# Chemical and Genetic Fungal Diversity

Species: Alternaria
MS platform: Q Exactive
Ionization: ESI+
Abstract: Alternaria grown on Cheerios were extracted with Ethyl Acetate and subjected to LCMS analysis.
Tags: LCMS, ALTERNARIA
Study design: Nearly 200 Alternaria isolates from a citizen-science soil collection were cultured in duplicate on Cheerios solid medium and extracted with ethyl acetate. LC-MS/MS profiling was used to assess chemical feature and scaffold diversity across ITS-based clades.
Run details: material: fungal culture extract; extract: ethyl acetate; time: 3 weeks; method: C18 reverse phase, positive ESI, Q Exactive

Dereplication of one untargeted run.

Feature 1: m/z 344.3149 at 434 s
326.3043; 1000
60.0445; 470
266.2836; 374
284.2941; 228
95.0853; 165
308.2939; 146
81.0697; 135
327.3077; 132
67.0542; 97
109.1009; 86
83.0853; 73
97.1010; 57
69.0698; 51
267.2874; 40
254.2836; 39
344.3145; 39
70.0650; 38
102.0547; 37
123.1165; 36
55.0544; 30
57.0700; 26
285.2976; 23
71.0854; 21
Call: Lipid Cer 20:0;O2 (C20H41NO3, [M+H]+); chains and positions are not fixed.
Fragment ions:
- m/z 344.3145 C20H42NO3+ precursor
- m/z 326.3043 C20H40NO2+ loss of H2O
- m/z 308.2939 C20H38NO+ loss of 2 H2O
- m/z 284.2941 C18H38NO+ loss of C2H4O2
- m/z 266.2836 C18H36N+ loss of C2H6O3
- m/z 109.1009 C8H13+
- m/z 97.1010 C7H13+
- m/z 95.0853 C7H11+
- m/z 83.0853 C6H11+
- m/z 81.0697 C6H9+
- m/z 69.0698 C5H9+
- m/z 67.0542 C5H7+
- m/z 60.0445 C2H6NO+

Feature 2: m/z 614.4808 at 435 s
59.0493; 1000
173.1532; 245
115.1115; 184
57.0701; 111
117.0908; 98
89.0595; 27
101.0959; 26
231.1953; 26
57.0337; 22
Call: C31H68NO10+; most likely C31H64O10 as [M+NH4]+. No structure assigned. Class: Organooxygen compounds.
Fragment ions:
- m/z 173.1532 C10H21O2+
- m/z 117.0908 C6H13O2+
- m/z 115.1115 C7H15O+
- m/z 59.0493 C3H7O+
- m/z 57.0701 C4H9+
Ranked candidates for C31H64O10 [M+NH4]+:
- 0.46 CCCCOCC(C)OCC(C)OCC(C)OCC(C)OCC(C)OCC(C)OCC(C)OCC(C)OCC(C)O
- 0.09 CCCCOC(C)COC(C)COC(C)COC(C)COC(C)COC(C)COC(C)COC(C)COC(C)CO
- 0.45 none of these

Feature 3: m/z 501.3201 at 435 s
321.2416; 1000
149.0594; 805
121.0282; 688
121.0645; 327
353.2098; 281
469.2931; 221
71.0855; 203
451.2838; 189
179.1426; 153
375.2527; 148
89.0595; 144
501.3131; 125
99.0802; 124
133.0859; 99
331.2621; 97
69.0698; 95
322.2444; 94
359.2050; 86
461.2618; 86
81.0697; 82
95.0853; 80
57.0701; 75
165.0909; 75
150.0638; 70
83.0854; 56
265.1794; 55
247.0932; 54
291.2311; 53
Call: Ion formula C30H45O6+; adduct and structure open.
Fragment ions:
- m/z 469.2931 C29H41O5+ loss of CH4O
- m/z 451.2838 C29H39O4+ loss of CH6O2
- m/z 375.2527 C23H35O4+ loss of C7H10O2
- m/z 353.2098 C23H29O3+ loss of C7H16O3
- m/z 331.2621 C22H35O2+ loss of C8H10O4
- m/z 321.2416 C20H33O3+ loss of C10H12O3
- m/z 291.2311 C19H31O2+
- m/z 265.1794 C16H25O3+
- m/z 179.1426 C12H19O+
- m/z 165.0909 C10H13O2+
- m/z 149.0594 C9H9O2+
- m/z 121.0645 C8H9O+
- m/z 121.0282 C7H5O2+
- m/z 99.0802 C6H11O+
- m/z 95.0853 C7H11+
- m/z 83.0854 C6H11+
- m/z 81.0697 C6H9+
- m/z 71.0855 C5H11+
- m/z 69.0698 C5H9+
- m/z 57.0701 C4H9+

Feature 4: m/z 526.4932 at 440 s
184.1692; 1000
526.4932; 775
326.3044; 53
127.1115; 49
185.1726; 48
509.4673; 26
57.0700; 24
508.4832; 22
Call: C31H64N3O3+; most likely C31H63N3O3 as [M+H]+. No structure assigned.
Fragment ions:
- m/z 526.4932 C31H64N3O3+ precursor
- m/z 326.3044 C20H40NO2+
- m/z 184.1692 C11H22NO+
- m/z 127.1115 C8H15O+
Ranked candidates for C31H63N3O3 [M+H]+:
- 0.06 CCCCCCCC(=O)NCCCNCCCCNC(=O)CCCCCCCCCCCCCCCO (in silico)
- 0.04 CCCCCCCCCCCCCC(O)CC(=O)NCCCCNCCCNC(=O)CCCCCCC (in silico)
- 0.90 none of these

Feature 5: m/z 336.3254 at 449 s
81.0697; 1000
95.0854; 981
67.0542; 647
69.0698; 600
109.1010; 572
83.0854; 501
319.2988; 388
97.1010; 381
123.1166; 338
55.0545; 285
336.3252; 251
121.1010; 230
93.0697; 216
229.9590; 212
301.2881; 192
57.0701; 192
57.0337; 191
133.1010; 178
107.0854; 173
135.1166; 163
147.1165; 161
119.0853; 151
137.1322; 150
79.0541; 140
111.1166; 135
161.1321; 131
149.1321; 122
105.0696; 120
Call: Ion formula C22H42NO+; adduct and structure open.
Fragment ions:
- m/z 336.3252 C22H42NO+ precursor
- m/z 319.2988 C22H39O+ loss of NH3
- m/z 301.2881 C22H37+ loss of H2O + NH3
- m/z 161.1321 C12H17+ loss of C10H25NO
- m/z 149.1321 C11H17+ loss of C11H25NO
- m/z 147.1165 C11H15+ loss of C11H27NO
- m/z 137.1322 C10H17+ loss of C12H25NO
- m/z 135.1166 C10H15+
- m/z 133.1010 C10H13+
- m/z 123.1166 C9H15+
- m/z 119.0853 C9H11+
- m/z 111.1166 C8H15+
- m/z 109.1010 C8H13+
- m/z 107.0854 C8H11+
- m/z 105.0696 C8H9+
- m/z 97.1010 C7H13+
- m/z 95.0854 C7H11+
- m/z 93.0697 C7H9+
- m/z 83.0854 C6H11+
- m/z 81.0697 C6H9+
- m/z 79.0541 C6H7+
- m/z 69.0698 C5H9+
- m/z 67.0542 C5H7+
- m/z 57.0701 C4H9+
- m/z 57.0337 C3H5O+
- m/z 55.0545 C4H7+

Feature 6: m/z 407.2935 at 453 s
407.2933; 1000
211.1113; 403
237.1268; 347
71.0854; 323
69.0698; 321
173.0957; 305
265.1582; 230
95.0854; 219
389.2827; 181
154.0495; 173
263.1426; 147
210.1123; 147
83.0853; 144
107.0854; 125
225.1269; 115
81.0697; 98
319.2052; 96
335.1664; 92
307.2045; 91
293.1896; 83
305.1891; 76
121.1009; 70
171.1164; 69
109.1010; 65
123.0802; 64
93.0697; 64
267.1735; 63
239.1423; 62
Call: Ion formula C28H39O2+; adduct and structure open. Another ion of the same compound would help confirm this.
Fragment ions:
- m/z 407.2933 C28H39O2+ precursor
- m/z 389.2827 C28H37O+ loss of H2O
- m/z 319.2052 C23H27O+ loss of C5H12O
- m/z 307.2045 C22H27O+ loss of C6H12O
- m/z 305.1891 C22H25O+ loss of C6H14O
- m/z 293.1896 C21H25O+ loss of C7H14O
- m/z 267.1735 C19H23O+ loss of C9H16O
- m/z 265.1582 C19H21O+ loss of C9H18O
- m/z 263.1426 C19H19O+ loss of C9H20O
- m/z 239.1423 C17H19O+ loss of C11H20O
- m/z 237.1268 C17H17O+ loss of C11H22O
- m/z 225.1269 C16H17O+ loss of C12H22O
- m/z 211.1113 C15H15O+ loss of C13H24O
- m/z 173.0957 C12H13O+
- m/z 171.1164 C13H15+
- m/z 123.0802 C8H11O+
- m/z 109.1010 C8H13+
- m/z 107.0854 C8H11+
- m/z 95.0854 C7H11+
- m/z 93.0697 C7H9+
- m/z 83.0853 C6H11+
- m/z 81.0697 C6H9+
- m/z 71.0854 C5H11+
- m/z 69.0698 C5H9+

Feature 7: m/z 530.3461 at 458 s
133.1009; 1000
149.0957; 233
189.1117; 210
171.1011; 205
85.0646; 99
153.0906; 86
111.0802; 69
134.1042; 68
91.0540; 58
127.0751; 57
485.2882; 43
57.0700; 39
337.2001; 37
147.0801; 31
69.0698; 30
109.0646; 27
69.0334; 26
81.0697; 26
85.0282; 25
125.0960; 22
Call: Ion formula C31H48NO6+; adduct and structure open. Class: Benzene and substituted derivatives.
Fragment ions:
- m/z 485.2882 C29H41O6+ loss of C2H7N
- m/z 189.1117 C9H17O4+
- m/z 171.1011 C9H15O3+
- m/z 153.0906 C9H13O2+
- m/z 149.0957 C10H13O+
- m/z 133.1009 C10H13+
- m/z 127.0751 C7H11O2+
- m/z 111.0802 C7H11O+
- m/z 91.0540 C7H7+
- m/z 85.0646 C5H9O+

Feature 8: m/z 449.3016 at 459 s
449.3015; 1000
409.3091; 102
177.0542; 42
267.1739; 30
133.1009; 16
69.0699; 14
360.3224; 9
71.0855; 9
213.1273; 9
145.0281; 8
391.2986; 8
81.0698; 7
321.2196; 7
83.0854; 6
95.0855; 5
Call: Ion formula C28H42NaO3+; adduct and structure open. Another ion of the same compound would help confirm this.
Fragment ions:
- m/z 449.3015 C28H42NaO3+ precursor
- m/z 409.3091 C28H41O2+ loss of HNaO
- m/z 391.2986 C28H39O+ loss of H3NaO2
- m/z 267.1739 C19H23O+ loss of C9H19NaO2
- m/z 213.1273 C15H17O+
- m/z 177.0542 C10H9O3+
- m/z 145.0281 C9H5O2+
- m/z 133.1009 C10H13+
- m/z 95.0855 C7H11+
- m/z 83.0854 C6H11+
- m/z 81.0698 C6H9+
- m/z 71.0855 C5H11+
- m/z 69.0699 C5H9+

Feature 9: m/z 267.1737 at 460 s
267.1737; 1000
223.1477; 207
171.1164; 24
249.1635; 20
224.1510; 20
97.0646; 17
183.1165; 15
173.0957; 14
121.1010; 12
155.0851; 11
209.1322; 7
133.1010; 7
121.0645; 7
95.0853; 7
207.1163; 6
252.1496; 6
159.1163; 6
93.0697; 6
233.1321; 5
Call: Ion formula C19H23O+; adduct and structure open.
Fragment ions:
- m/z 267.1737 C19H23O+ precursor
- m/z 249.1635 C19H21+ loss of H2O
- m/z 223.1477 C17H19+ loss of C2H4O
- m/z 183.1165 C14H15+ loss of C5H8O
- m/z 173.0957 C12H13O+ loss of C7H10
- m/z 171.1164 C13H15+ loss of C6H8O
- m/z 155.0851 C12H11+ loss of C7H12O
- m/z 97.0646 C6H9O+ loss of C13H14

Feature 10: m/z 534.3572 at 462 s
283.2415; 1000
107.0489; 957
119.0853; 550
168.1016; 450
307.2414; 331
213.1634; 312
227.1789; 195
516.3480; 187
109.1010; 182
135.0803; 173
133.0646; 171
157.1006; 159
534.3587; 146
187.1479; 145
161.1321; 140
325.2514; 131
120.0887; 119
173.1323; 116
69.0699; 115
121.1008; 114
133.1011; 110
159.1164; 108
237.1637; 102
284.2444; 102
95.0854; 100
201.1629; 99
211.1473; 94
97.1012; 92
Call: Formula only (level 4): ion C34H48NO4+; adduct uncertain.
Fragment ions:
- m/z 534.3587 C34H48NO4+ precursor
- m/z 516.3480 C34H46NO3+ loss of H2O
- m/z 325.2514 C23H33O+
- m/z 307.2414 C23H31+
- m/z 283.2415 C21H31+
- m/z 237.1637 C18H21+
- m/z 227.1789 C17H23+
- m/z 213.1634 C16H21+
- m/z 211.1473 C16H19+
- m/z 201.1629 C15H21+
- m/z 187.1479 C14H19+
- m/z 173.1323 C13H17+
- m/z 168.1016 C9H14NO2+
- m/z 161.1321 C12H17+
- m/z 159.1164 C12H15+
- m/z 157.1006 C12H13+
- m/z 135.0803 C9H11O+
- m/z 133.1011 C10H13+
- m/z 133.0646 C9H9O+
- m/z 119.0853 C9H11+
- m/z 109.1010 C8H13+
- m/z 107.0489 C7H7O+
- m/z 97.1012 C7H13+
- m/z 95.0854 C7H11+
- m/z 69.0699 C5H9+

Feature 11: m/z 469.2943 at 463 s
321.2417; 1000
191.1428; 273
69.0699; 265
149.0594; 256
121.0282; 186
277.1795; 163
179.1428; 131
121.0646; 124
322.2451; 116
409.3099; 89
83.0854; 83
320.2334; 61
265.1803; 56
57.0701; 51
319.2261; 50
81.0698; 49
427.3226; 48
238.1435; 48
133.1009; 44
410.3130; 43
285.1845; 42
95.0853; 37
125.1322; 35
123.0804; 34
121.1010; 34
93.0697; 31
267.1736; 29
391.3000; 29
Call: Tentative composition C29H41O5+.
Fragment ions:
- m/z 321.2417 C20H33O3+ loss of C9H8O2
- m/z 319.2261 C20H31O3+ loss of C9H10O2
- m/z 285.1845 C19H25O2+ loss of C10H16O3
- m/z 277.1795 C17H25O3+ loss of C12H16O2
- m/z 265.1803 C16H25O3+
- m/z 191.1428 C13H19O+
- m/z 179.1428 C12H19O+
- m/z 149.0594 C9H9O2+
- m/z 133.1009 C10H13+
- m/z 121.0646 C8H9O+
- m/z 121.0282 C7H5O2+
- m/z 83.0854 C6H11+
- m/z 81.0698 C6H9+
- m/z 69.0699 C5H9+
- m/z 57.0701 C4H9+

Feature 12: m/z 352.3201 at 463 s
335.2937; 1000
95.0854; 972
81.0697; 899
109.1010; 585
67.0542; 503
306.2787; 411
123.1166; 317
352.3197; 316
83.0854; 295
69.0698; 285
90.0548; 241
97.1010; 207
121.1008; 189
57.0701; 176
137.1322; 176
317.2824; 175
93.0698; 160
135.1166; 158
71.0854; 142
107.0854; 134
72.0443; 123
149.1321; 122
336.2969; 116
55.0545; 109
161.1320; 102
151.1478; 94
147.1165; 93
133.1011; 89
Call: Ion formula C22H42NO2+; adduct and structure open. Class: Fatty Acyls.
Fragment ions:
- m/z 352.3197 C22H42NO2+ precursor
- m/z 335.2937 C22H39O2+ loss of NH3
- m/z 317.2824 C22H37O+ loss of H2O + NH3
- m/z 306.2787 C20H36NO+ loss of C2H6O
- m/z 161.1320 C12H17+ loss of C10H25NO2
- m/z 151.1478 C11H19+
- m/z 149.1321 C11H17+
- m/z 147.1165 C11H15+
- m/z 137.1322 C10H17+
- m/z 135.1166 C10H15+
- m/z 133.1011 C10H13+
- m/z 123.1166 C9H15+
- m/z 109.1010 C8H13+
- m/z 107.0854 C8H11+
- m/z 97.1010 C7H13+
- m/z 95.0854 C7H11+
- m/z 93.0698 C7H9+
- m/z 83.0854 C6H11+
- m/z 81.0697 C6H9+
- m/z 71.0854 C5H11+
- m/z 69.0698 C5H9+
- m/z 67.0542 C5H7+
- m/z 57.0701 C4H9+
- m/z 55.0545 C4H7+

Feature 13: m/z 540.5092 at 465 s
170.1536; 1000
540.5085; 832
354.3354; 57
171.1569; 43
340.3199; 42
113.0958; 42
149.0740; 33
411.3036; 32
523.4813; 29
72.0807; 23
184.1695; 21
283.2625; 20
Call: Tentative composition C32H66N3O3+.
Fragment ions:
- m/z 540.5085 C32H66N3O3+ precursor
- m/z 354.3354 C22H44NO2+ loss of C10H22N2O
- m/z 340.3199 C21H42NO2+
- m/z 170.1536 C10H20NO+
- m/z 113.0958 C7H13O+

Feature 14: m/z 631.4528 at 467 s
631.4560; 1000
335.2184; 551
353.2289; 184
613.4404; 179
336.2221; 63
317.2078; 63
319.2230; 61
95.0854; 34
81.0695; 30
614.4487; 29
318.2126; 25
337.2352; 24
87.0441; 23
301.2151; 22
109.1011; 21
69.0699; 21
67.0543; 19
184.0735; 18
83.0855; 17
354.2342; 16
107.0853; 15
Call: C36H64NaO7+; most likely C36H64O7 as [M+Na]+. No structure assigned. Class: Fatty Acyls.
Fragment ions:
- m/z 631.4560 C36H64NaO7+ precursor
- m/z 353.2289 C18H34NaO5+
- m/z 337.2352 C18H34NaO4+
- m/z 335.2184 C18H32NaO4+
- m/z 319.2230 C18H32NaO3+
- m/z 317.2078 C18H30NaO3+
- m/z 301.2151 C20H29O2+
- m/z 95.0854 C7H11+
- m/z 87.0441 C4H7O2+
- m/z 81.0695 C6H9+

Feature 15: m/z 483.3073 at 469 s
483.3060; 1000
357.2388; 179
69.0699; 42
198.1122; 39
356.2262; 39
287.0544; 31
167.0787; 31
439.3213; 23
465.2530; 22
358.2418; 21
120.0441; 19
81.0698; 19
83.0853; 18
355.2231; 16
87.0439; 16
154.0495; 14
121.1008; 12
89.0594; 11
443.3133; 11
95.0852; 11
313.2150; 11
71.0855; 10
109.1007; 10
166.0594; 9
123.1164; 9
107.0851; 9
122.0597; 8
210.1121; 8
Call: Ion formula C28H44NaO5+; adduct and structure open. Another ion of the same compound would help confirm this.
Fragment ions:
- m/z 483.3060 C28H44NaO5+ precursor
- m/z 357.2388 C21H34NaO3+ loss of C7H10O2
- m/z 355.2231 C21H32NaO3+ loss of C7H12O2
- m/z 313.2150 C21H29O2+ loss of C7H15NaO3
- m/z 123.1164 C9H15+
- m/z 109.1007 C8H13+
- m/z 107.0851 C8H11+
- m/z 95.0852 C7H11+
- m/z 87.0439 C4H7O2+
- m/z 83.0853 C6H11+
- m/z 81.0698 C6H9+
- m/z 71.0855 C5H11+
- m/z 69.0699 C5H9+

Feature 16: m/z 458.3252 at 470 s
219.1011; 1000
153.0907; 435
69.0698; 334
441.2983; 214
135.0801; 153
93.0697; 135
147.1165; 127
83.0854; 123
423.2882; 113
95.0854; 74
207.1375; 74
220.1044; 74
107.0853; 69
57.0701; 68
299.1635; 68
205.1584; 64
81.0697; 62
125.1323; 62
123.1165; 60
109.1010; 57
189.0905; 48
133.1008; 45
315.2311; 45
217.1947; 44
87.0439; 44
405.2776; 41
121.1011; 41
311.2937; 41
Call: Ion formula C28H44NO4+; adduct and structure open.
Fragment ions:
- m/z 441.2983 C28H41O4+ loss of NH3
- m/z 423.2882 C28H39O3+ loss of H2O + NH3
- m/z 405.2776 C28H37O2+ loss of 2 H2O + NH3
- m/z 315.2311 C21H31O2+ loss of C7H13NO2
- m/z 311.2937 C20H39O2+ loss of C8H5NO2
- m/z 299.1635 C19H23O3+ loss of C9H21NO
- m/z 219.1011 C13H15O3+
- m/z 217.1947 C16H25+
- m/z 207.1375 C13H19O2+
- m/z 205.1584 C14H21O+
- m/z 189.0905 C12H13O2+
- m/z 153.0907 C9H13O2+
- m/z 147.1165 C11H15+
- m/z 135.0801 C9H11O+
- m/z 133.1008 C10H13+
- m/z 125.1323 C9H17+
- m/z 123.1165 C9H15+
- m/z 109.1010 C8H13+
- m/z 107.0853 C8H11+
- m/z 95.0854 C7H11+
- m/z 93.0697 C7H9+
- m/z 87.0439 C4H7O2+
- m/z 83.0854 C6H11+
- m/z 81.0697 C6H9+
- m/z 69.0698 C5H9+
- m/z 57.0701 C4H9+

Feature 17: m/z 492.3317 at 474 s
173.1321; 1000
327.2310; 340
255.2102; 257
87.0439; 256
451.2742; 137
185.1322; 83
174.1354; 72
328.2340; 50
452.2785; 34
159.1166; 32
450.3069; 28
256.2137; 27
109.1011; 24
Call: C28H46NO6+; most likely C28H42O6 as [M+NH4]+. No structure assigned. Class: Prenol lipids.
Fragment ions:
- m/z 327.2310 C22H31O2+ loss of C6H15NO4
- m/z 255.2102 C19H27+
- m/z 185.1322 C14H17+
- m/z 173.1321 C13H17+
- m/z 87.0439 C4H7O2+
Ranked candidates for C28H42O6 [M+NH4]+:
- 0.21 CC(=O)OCCOCCOCCOC(=O)C1(C)CCCC2(C)c3ccc(C(C)C)cc3CCC12 (in silico)
- 0.79 none of these

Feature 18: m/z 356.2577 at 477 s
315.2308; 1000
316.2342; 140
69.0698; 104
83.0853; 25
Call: Ion formula C23H34NO2+; adduct and structure open. Another ion of the same compound would help confirm this.
Fragment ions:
- m/z 315.2308 C21H31O2+ loss of C2H3N
- m/z 69.0698 C5H9+

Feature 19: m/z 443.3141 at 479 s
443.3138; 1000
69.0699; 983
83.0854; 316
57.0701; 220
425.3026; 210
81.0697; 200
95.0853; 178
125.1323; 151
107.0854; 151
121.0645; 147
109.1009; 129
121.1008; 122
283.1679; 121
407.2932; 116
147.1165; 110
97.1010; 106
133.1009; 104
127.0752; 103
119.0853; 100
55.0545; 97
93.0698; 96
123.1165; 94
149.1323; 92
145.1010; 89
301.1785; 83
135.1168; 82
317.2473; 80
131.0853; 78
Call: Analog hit: Ergosterol peroxide | CC(C)C(C)C=CC(C)C1CCC2C1(C)CCC1C23C=CC2(CC(O)CCC12C)OO3 | [M+H]+ | delta +13.9793 | +O -H2. (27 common, 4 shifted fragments) Ion C28H43O4+, neutral C28H42O4. Treat the relationship as a lead only.
Fragment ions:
- m/z 443.3138 C28H43O4+ precursor
- m/z 407.2932 C28H39O2+ loss of 2 H2O
- m/z 283.1679 C19H23O2+ loss of C9H20O2
- m/z 149.1323 C11H17+
- m/z 147.1165 C11H15+
- m/z 145.1010 C11H13+
- m/z 135.1168 C10H15+
- m/z 133.1009 C10H13+
- m/z 131.0853 C10H11+
- m/z 123.1165 C9H15+
- m/z 121.0645 C8H9O+
- m/z 119.0853 C9H11+
- m/z 109.1009 C8H13+
- m/z 107.0854 C8H11+
- m/z 97.1010 C7H13+
- m/z 95.0853 C7H11+
- m/z 93.0698 C7H9+
- m/z 83.0854 C6H11+
- m/z 81.0697 C6H9+
- m/z 69.0699 C5H9+
- m/z 57.0701 C4H9+
- m/z 55.0545 C4H7+

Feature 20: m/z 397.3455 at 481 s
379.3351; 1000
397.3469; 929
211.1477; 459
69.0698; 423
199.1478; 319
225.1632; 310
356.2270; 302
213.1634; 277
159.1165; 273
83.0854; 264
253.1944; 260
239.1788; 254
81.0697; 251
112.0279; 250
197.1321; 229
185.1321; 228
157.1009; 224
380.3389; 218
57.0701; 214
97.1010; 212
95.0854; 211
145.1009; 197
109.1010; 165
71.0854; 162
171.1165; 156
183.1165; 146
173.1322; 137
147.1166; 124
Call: Ion formula C28H45O+; adduct and structure open. Class: Steroids and steroid derivatives.
Fragment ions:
- m/z 397.3469 C28H45O+ precursor
- m/z 379.3351 C28H43+ loss of H2O
- m/z 253.1944 C19H25+ loss of C9H20O
- m/z 239.1788 C18H23+ loss of C10H22O
- m/z 225.1632 C17H21+ loss of C11H24O
- m/z 213.1634 C16H21+ loss of C12H24O
- m/z 211.1477 C16H19+ loss of C12H26O
- m/z 199.1478 C15H19+ loss of C13H26O
- m/z 197.1321 C15H17+
- m/z 185.1321 C14H17+
- m/z 183.1165 C14H15+
- m/z 173.1322 C13H17+
- m/z 171.1165 C13H15+
- m/z 159.1165 C12H15+
- m/z 157.1009 C12H13+
- m/z 147.1166 C11H15+
- m/z 145.1009 C11H13+
- m/z 109.1010 C8H13+
- m/z 97.1010 C7H13+
- m/z 95.0854 C7H11+
- m/z 83.0854 C6H11+
- m/z 81.0697 C6H9+
- m/z 71.0854 C5H11+
- m/z 69.0698 C5H9+
- m/z 57.0701 C4H9+
